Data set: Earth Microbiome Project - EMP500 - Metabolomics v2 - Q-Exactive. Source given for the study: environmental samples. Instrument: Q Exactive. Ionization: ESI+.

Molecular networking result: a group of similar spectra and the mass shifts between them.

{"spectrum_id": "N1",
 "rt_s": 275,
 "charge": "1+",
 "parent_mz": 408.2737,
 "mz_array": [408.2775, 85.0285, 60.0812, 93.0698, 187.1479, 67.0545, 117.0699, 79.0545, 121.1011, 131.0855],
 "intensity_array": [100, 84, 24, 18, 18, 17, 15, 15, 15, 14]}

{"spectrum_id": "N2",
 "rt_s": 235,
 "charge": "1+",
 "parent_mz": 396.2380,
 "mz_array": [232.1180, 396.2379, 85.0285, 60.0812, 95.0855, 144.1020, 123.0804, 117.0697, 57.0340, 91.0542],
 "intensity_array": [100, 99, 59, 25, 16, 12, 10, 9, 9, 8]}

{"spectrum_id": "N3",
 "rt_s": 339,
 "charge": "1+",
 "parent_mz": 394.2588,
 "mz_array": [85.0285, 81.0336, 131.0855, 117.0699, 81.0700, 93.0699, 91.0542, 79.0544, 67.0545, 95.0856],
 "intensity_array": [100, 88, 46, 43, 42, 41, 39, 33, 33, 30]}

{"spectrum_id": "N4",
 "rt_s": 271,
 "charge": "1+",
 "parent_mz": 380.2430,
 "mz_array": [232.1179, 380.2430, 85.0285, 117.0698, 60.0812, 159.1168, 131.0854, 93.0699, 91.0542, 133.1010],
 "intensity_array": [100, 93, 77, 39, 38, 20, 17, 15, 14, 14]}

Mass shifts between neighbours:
N1 = N3 +CH2 (14.0148)
N1 = N4 +C2H4 (28.0307)
N2 = N4 +O (15.9950)

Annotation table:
N1: Level 3: CAR 16:4;O | C23H37NO5 | [M+H]+. The places of the oxygens and of any double bond are not determined.
N3: acylcarnitine; CAR 15:4;O; C22H35NO5; [M+H]+.
N4: Lipid: CAR 14:4;O (C21H33NO5, [M+H]+).
N2: CAR 14:4;O2, C21H33NO6, [M+H]+; acylcarnitine by its class-specific fragments. Only the carbons, unsaturation and extra oxygens of the chain are known.
